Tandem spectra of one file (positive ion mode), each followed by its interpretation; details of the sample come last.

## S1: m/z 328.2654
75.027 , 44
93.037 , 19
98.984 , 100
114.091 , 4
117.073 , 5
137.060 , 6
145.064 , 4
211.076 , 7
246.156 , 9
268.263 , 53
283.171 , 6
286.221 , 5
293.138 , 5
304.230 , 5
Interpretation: Unassigned. Observed at 8.1 min.

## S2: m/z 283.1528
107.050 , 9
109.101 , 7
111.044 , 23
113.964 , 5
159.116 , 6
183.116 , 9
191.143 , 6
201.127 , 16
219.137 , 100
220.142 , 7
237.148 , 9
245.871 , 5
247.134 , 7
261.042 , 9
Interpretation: C15H23O5+; most likely C15H22O5 as [M+H]+. No structure assigned. Observed at 8.1 min.
Peaks: m/z 247.134 C15H19O3+ (loss of 2 H2O); m/z 237.148 C14H21O3+ (loss of CH2O2); m/z 219.137 C14H19O2+ (loss of CH2O2 + H2O); m/z 201.127 C14H17O+ (loss of CH6O4); m/z 191.143 C13H19O+ (loss of C2H4O4); m/z 183.116 C14H15+ (loss of CH8O5); m/z 159.116 C12H15+ (loss of C3H8O5); m/z 111.044 C6H7O2+ (loss of C9H16O3); m/z 109.101 C8H13+ (loss of C7H10O5); m/z 107.050 C7H7O+ (loss of C8H16O4)

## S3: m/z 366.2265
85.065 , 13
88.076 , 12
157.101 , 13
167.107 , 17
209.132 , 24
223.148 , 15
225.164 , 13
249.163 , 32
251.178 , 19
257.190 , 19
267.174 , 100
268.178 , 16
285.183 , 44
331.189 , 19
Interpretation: C20H32NO5+; most likely C20H28O5 as [M+NH4]+. No structure assigned. Observed at 8.1 min.
Peaks: m/z 331.189 C20H27O4+ (loss of H2O + NH3); m/z 267.174 C19H23O+ (loss of CH9NO4); m/z 257.190 C18H25O+ (loss of C2H7NO4); m/z 251.178 C19H23+ (loss of CH9NO5); m/z 249.163 C19H21+ (loss of CH11NO5); m/z 225.164 C17H21+ (loss of C3H11NO5); m/z 223.148 C17H19+ (loss of C3H13NO5); m/z 167.107 C10H15O2+ (loss of C10H17NO3); m/z 157.101 C12H13+; m/z 85.065 C5H9O+

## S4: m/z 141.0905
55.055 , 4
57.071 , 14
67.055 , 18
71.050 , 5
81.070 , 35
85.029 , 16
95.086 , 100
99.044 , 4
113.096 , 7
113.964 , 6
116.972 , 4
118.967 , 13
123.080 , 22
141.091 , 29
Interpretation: Composition C8H13O2+; not identified further. Observed at 8.1 min.
Peaks: m/z 141.091 C8H13O2+ (precursor); m/z 123.080 C8H11O+ (loss of H2O); m/z 113.096 C7H13O+ (loss of CO); m/z 99.044 C5H7O2+ (loss of C3H6); m/z 95.086 C7H11+ (loss of CH2O2); m/z 85.029 C4H5O2+ (loss of C4H8); m/z 81.070 C6H9+ (loss of C2H4O2); m/z 71.050 C4H7O+ (loss of C4H6O); m/z 67.055 C5H7+ (loss of C3H6O2); m/z 57.071 C4H9+ (loss of C4H4O2); m/z 55.055 C4H7+ (loss of C4H6O2)

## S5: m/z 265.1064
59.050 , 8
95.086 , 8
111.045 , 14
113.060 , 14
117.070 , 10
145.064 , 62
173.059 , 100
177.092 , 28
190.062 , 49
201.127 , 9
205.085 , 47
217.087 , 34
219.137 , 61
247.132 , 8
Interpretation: Composition C14H17O5+; not identified further. Observed at 8.1 min.
Peaks: m/z 217.087 C13H13O3+ (loss of CH4O2); m/z 190.062 C11H10O3+•; m/z 177.092 C11H13O2+ (loss of C3H4O3); m/z 173.059 C11H9O2+ (loss of C3H8O3); m/z 145.064 C10H9O+ (loss of C4H8O4); m/z 117.070 C9H9+ (loss of C5H8O5); m/z 113.060 C6H9O2+ (loss of C8H8O3); m/z 111.045 C6H7O2+ (loss of C8H10O3); m/z 95.086 C7H11+ (loss of C7H6O5); m/z 59.050 C3H7O+

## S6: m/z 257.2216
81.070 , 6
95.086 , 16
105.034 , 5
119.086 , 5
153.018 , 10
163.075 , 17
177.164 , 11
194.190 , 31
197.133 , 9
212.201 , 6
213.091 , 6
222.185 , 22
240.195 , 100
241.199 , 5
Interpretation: C14H29N2O2+; most likely C14H25NO2 as [M+NH4]+. No structure assigned. Observed at 8.2 min.
Peaks: m/z 240.195 C14H26NO2+ (loss of NH3); m/z 222.185 C14H24NO+ (loss of H2O + NH3); m/z 212.201 C13H26NO+ (loss of CH3NO); m/z 194.190 C13H24N+ (loss of CH5NO2); m/z 177.164 C13H21+ (loss of CH8N2O2); m/z 119.086 C9H11+ (loss of C5H18N2O2); m/z 105.034 C7H5O+ (loss of C7H24N2O); m/z 95.086 C7H11+ (loss of C7H18N2O2); m/z 81.070 C6H9+ (loss of C8H20N2O2)

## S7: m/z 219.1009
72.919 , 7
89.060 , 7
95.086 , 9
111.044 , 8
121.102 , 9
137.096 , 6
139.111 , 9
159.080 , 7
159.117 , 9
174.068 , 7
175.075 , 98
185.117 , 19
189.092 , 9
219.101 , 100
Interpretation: Composition C13H15O3+; not identified further. Observed at 8.2 min.
Peaks: m/z 219.101 C13H15O3+ (precursor); m/z 189.092 C12H13O2+ (loss of CH2O); m/z 175.075 C11H11O2+ (loss of C2H4O); m/z 159.080 C11H11O+ (loss of C2H4O2); m/z 137.096 C9H13O+ (loss of C4H2O2); m/z 121.102 C9H13+ (loss of C4H2O3); m/z 111.044 C6H7O2+ (loss of C7H8O); m/z 95.086 C7H11+ (loss of C6H4O3)

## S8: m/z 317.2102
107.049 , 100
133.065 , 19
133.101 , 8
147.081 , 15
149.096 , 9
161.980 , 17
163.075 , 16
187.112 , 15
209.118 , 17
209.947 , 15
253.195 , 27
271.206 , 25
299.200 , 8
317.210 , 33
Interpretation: Composition C20H29O3+; not identified further. Observed at 8.2 min.
Peaks: m/z 317.210 C20H29O3+ (precursor); m/z 299.200 C20H27O2+ (loss of H2O); m/z 271.206 C19H27O+ (loss of CH2O2); m/z 253.195 C19H25+ (loss of CH2O2 + H2O); m/z 209.118 C12H17O3+ (loss of C8H12); m/z 187.112 C13H15O+ (loss of C7H14O2); m/z 163.075 C10H11O2+ (loss of C10H18O); m/z 149.096 C10H13O+ (loss of C10H16O2); m/z 147.081 C10H11O+ (loss of C10H18O2); m/z 133.101 C10H13+ (loss of C10H16O3); m/z 133.065 C9H9O+ (loss of C11H20O2); m/z 107.049 C7H7O+

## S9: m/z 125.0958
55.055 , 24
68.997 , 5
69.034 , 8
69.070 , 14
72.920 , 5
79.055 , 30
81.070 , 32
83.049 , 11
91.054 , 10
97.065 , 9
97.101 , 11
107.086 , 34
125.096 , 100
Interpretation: Composition C8H13O+; not identified further. Observed at 8.2 min.
Peaks: m/z 125.096 C8H13O+ (precursor); m/z 107.086 C8H11+ (loss of H2O); m/z 97.101 C7H13+ (loss of CO); m/z 97.065 C6H9O+ (loss of C2H4); m/z 91.054 C7H7+ (loss of CH6O); m/z 83.049 C5H7O+ (loss of C3H6); m/z 81.070 C6H9+ (loss of C2H4O); m/z 79.055 C6H7+ (loss of C2H6O); m/z 69.070 C5H9+ (loss of C3H4O); m/z 69.034 C4H5O+ (loss of C4H8); m/z 55.055 C4H7+ (loss of C4H6O)

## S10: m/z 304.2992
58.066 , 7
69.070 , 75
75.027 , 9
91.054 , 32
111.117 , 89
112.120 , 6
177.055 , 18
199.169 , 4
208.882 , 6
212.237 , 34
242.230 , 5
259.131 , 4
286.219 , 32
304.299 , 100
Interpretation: Benzododecinium, CCCCCCCCCCCC[N+](C)(C)Cc1ccccc1 or a close isomer (C21H38N, [M]+). Likely class: Benzene and substituted derivatives. Observed at 8.3 min.
Chance of each structure for C21H38N [M]+: Benzododecinium, CCCCCCCCCCCC[N+](C)(C)Cc1ccccc1, p=91%; none of these, p=9%
Peaks: m/z 304.299 C21H38N+ (precursor); m/z 212.237 C14H30N+ (loss of C7H8); m/z 111.117 C8H15+ (loss of C13H23N); m/z 91.054 C7H7+; m/z 69.070 C5H9+; m/z 58.066 C3H8N+

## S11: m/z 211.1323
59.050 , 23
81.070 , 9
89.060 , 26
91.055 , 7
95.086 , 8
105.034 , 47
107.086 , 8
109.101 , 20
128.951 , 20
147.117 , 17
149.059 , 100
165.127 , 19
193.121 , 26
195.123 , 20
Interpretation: Composition C12H19O3+; not identified further. Observed at 8.3 min.
Peaks: m/z 165.127 C11H17O+ (loss of CH2O2); m/z 149.059 C9H9O2+ (loss of C3H10O); m/z 147.117 C11H15+ (loss of CH2O2 + H2O); m/z 109.101 C8H13+ (loss of C4H6O3); m/z 107.086 C8H11+ (loss of C4H8O3); m/z 105.034 C7H5O+ (loss of C5H14O2); m/z 95.086 C7H11+ (loss of C5H8O3); m/z 91.055 C7H7+ (loss of C5H12O3); m/z 81.070 C6H9+ (loss of C6H10O3); m/z 59.050 C3H7O+ (loss of C9H12O2)

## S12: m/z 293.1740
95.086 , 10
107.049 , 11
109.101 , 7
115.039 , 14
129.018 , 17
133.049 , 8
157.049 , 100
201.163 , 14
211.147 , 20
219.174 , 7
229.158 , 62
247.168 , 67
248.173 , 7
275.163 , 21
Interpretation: C17H25O4+; most likely C17H24O4 as [M+H]+. No structure assigned. Observed at 8.3 min.
Chance of each structure for C17H24O4 [M+H]+: Aquilarabietic acid K, CC1(C(=O)O)CCCC2(C)C3CCC(=O)CC3C(=O)CC12, p=21%; CC1(C(=O)O)CCCC2(C)C1CCC13OC1C(=O)CCC23, p=4%; none of these, p=75%
Peaks: m/z 275.163 C17H23O3+ (loss of H2O); m/z 247.168 C16H23O2+ (loss of CH2O2); m/z 229.158 C16H21O+ (loss of CH2O2 + H2O); m/z 219.174 C15H23O+ (loss of C2H2O3); m/z 211.147 C16H19+ (loss of CH6O4); m/z 201.163 C15H21+ (loss of C2H4O4); m/z 157.049 C7H9O4+ (loss of C10H16); m/z 133.049 C5H9O4+ (loss of C12H16); m/z 129.018 C5H5O4+ (loss of C12H20); m/z 115.039 C5H7O3+ (loss of C12H18O); m/z 109.101 C8H13+ (loss of C9H12O4); m/z 107.049 C7H7O+ (loss of C10H18O3); m/z 95.086 C7H11+ (loss of C10H14O4)

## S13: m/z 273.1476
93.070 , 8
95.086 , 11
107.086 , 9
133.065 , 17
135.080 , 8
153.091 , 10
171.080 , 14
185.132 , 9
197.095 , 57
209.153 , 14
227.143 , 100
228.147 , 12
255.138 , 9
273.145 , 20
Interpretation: Composition C17H21O3+; not identified further. Observed at 8.3 min.
Peaks: m/z 273.145 C17H21O3+ (precursor); m/z 255.138 C17H19O2+ (loss of H2O); m/z 227.143 C16H19O+ (loss of CH2O2); m/z 197.095 C14H13O+ (loss of C3H8O2); m/z 185.132 C14H17+ (loss of C3H4O3); m/z 171.080 C12H11O+ (loss of C5H10O2); m/z 153.091 C9H13O2+ (loss of C8H8O); m/z 135.080 C9H11O+ (loss of C8H10O2); m/z 133.065 C9H9O+ (loss of C8H12O2); m/z 107.086 C8H11+ (loss of C9H10O3); m/z 95.086 C7H11+ (loss of C10H10O3); m/z 93.070 C7H9+ (loss of C10H12O3)

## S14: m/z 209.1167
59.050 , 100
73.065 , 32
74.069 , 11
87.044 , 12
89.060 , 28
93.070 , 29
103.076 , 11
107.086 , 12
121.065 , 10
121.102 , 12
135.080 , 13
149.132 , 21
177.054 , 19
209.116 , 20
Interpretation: Composition C12H17O3+; not identified further. Observed at 8.3 min.
Peaks: m/z 209.116 C12H17O3+ (precursor); m/z 135.080 C9H11O+ (loss of C3H6O2); m/z 121.102 C9H13+ (loss of C3H4O3); m/z 121.065 C8H9O+ (loss of C4H8O2); m/z 107.086 C8H11+ (loss of C4H6O3); m/z 103.076 C5H11O2+ (loss of C7H6O); m/z 93.070 C7H9+ (loss of C5H8O3); m/z 87.044 C4H7O2+ (loss of C8H10O); m/z 73.065 C4H9O+ (loss of C8H8O2); m/z 59.050 C3H7O+ (loss of C9H10O2)

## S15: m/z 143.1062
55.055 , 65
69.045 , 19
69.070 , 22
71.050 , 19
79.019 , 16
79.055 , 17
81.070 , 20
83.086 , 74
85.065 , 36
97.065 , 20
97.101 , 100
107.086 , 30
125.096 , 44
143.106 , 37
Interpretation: C8H15O2+; most likely C8H14O2 as [M+H]+. No structure assigned. Observed at 8.3 min.
Chance of each structure for C8H14O2 [M+H]+: CCCC1CCCC(=O)O1, p=15%; Cyclohexyl acetate, CC(=O)OC1CCCCC1, p=7%; hex-2-enyl acetate, CCCC=CCOC(C)=O, p=3%; none of these, p=75%
Peaks: m/z 143.106 C8H15O2+ (precursor); m/z 125.096 C8H13O+ (loss of H2O); m/z 107.086 C8H11+ (loss of 2 H2O); m/z 97.101 C7H13+ (loss of CH2O2); m/z 97.065 C6H9O+ (loss of C2H6O); m/z 85.065 C5H9O+ (loss of C3H6O); m/z 83.086 C6H11+ (loss of C2H4O2); m/z 81.070 C6H9+ (loss of C2H6O2); m/z 79.055 C6H7+ (loss of C2H8O2); m/z 71.050 C4H7O+ (loss of C4H8O); m/z 69.070 C5H9+ (loss of C3H6O2); m/z 55.055 C4H7+ (loss of C4H8O2)

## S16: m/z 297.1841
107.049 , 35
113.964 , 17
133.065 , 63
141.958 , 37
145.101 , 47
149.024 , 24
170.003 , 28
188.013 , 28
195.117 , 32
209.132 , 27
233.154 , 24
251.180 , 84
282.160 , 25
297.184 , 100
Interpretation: Composition C20H25O2+; not identified further. Observed at 8.3 min.
Peaks: m/z 297.184 C20H25O2+ (precursor); m/z 251.180 C19H23+ (loss of CH2O2); m/z 233.154 C15H21O2+ (loss of C5H4); m/z 209.132 C16H17+ (loss of C4H8O2); m/z 195.117 C15H15+ (loss of C5H10O2); m/z 145.101 C11H13+ (loss of C9H12O2); m/z 133.065 C9H9O+ (loss of C11H16O); m/z 107.049 C7H7O+ (loss of C13H18O)

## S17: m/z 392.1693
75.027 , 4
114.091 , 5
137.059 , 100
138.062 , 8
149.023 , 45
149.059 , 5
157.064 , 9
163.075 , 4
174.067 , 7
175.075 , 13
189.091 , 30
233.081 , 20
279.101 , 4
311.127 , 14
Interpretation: Level 3: C20H22O7 | [M+NH4]+ | Nortrachelogenin or isomer | COc1cc(CC2COC(=O)C2(O)Cc2ccc(O)c(OC)c2)ccc1O. Observed at 8.4 min.
Peaks: m/z 311.127 C19H19O4+ (loss of CH7NO3); m/z 279.101 C18H15O3+ (loss of C2H11NO4); m/z 233.081 C13H13O4+ (loss of C7H13NO3); m/z 189.091 C12H13O2+; m/z 175.075 C11H11O2+; m/z 163.075 C10H11O2+; m/z 157.064 C11H9O+; m/z 149.059 C9H9O2+; m/z 137.059 C8H9O2+

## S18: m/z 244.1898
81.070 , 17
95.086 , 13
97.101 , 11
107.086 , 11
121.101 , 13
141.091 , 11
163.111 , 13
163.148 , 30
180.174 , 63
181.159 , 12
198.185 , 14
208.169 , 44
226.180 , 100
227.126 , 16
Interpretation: C13H26NO3+; most likely C13H25NO3 as [M+H]+. No structure assigned. Likely class: Fatty Acyls. Observed at 8.4 min.
Chance of each structure for C13H25NO3 [M+H]+: 13-amino-13-oxotridecanoic acid, NC(=O)CCCCCCCCCCCC(=O)O (in silico), p=21%; none of these, p=79%
Peaks: m/z 226.180 C13H24NO2+ (loss of H2O); m/z 208.169 C13H22NO+ (loss of 2 H2O); m/z 198.185 C12H24NO+ (loss of CH2O2); m/z 181.159 C12H21O+ (loss of CH5NO2); m/z 180.174 C12H22N+ (loss of CH2O2 + H2O); m/z 163.148 C12H19+ (loss of CH7NO3); m/z 163.111 C11H15O+ (loss of C2H11NO2); m/z 141.091 C8H13O2+ (loss of C5H13NO); m/z 121.101 C9H13+ (loss of C4H13NO3); m/z 107.086 C8H11+ (loss of C5H15NO3); m/z 97.101 C7H13+ (loss of C6H13NO3); m/z 95.086 C7H11+ (loss of C6H15NO3); m/z 81.070 C6H9+ (loss of C7H17NO3)

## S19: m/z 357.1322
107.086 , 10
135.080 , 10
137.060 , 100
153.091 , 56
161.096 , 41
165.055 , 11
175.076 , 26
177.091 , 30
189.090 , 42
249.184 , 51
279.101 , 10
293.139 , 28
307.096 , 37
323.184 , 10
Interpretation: C20H21O6+; most likely C20H20O6 as [M+H]+. No structure assigned. Observed at 8.4 min.
Chance of each structure: Conidendrin, COc1cc(C2c3cc(O)c(OC)cc3CC3C(=O)OCC32)ccc1O as [M+H]+, p=40%; Acutissimalignan b, COc1cc(C=C2C(=O)OCC2Cc2ccc(O)c(OC)c2)ccc1O as [M+H]+, p=22%; Nortrachelogenin, COc1cc(CC2COC(=O)C2(O)Cc2ccc(O)c(OC)c2)ccc1O as [M+H-H2O]+, p=10%; Hydroxymatairesinol, COc1cc(CC2C(=O)OCC2C(O)c2ccc(O)c(OC)c2)ccc1O as [M+H-H2O]+, p=5%; none of these, p=23%
Peaks: m/z 307.096 C19H15O4+ (loss of CH6O2); m/z 279.101 C18H15O3+ (loss of C2H6O3); m/z 189.090 C12H13O2+ (loss of C8H8O4); m/z 177.091 C11H13O2+ (loss of C9H8O4); m/z 175.076 C11H11O2+ (loss of C9H10O4); m/z 165.055 C9H9O3+ (loss of C11H12O3); m/z 161.096 C11H13O+ (loss of C9H8O5); m/z 153.091 C9H13O2+; m/z 137.060 C8H9O2+; m/z 135.080 C9H11O+; m/z 107.086 C8H11+

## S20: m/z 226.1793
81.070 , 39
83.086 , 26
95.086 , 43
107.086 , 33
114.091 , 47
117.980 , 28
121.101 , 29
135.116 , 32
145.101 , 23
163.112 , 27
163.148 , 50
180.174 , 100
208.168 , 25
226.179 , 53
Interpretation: Composition C13H24NO2+; not identified further. Observed at 8.4 min.
Peaks: m/z 226.179 C13H24NO2+ (precursor); m/z 180.174 C12H22N+ (loss of CH2O2); m/z 163.148 C12H19+ (loss of CH5NO2); m/z 163.112 C11H15O+ (loss of C2H9NO); m/z 145.101 C11H13+ (loss of C2H11NO2); m/z 135.116 C10H15+ (loss of C3H9NO2); m/z 121.101 C9H13+ (loss of C4H11NO2); m/z 114.091 C6H12NO+ (loss of C7H12O); m/z 107.086 C8H11+ (loss of C5H13NO2); m/z 95.086 C7H11+ (loss of C6H13NO2); m/z 83.086 C6H11+ (loss of C7H13NO2); m/z 81.070 C6H9+ (loss of C7H15NO2)

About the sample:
The study covers: Bacteria, Fungi
Acquired on: Q Exactive Plus
Study design: Building material coupons (OSB, MDF, gypsum, mold-resistant gypsum) were naturally inoculated at three locations, then wetted or kept dry at high humidity and swabbed over 30 days. Metabolomics, amplicon sequencing and qPCR were used to follow microbial and metabolic succession.
Setting: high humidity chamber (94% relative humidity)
Material: building material coupon swab
Project: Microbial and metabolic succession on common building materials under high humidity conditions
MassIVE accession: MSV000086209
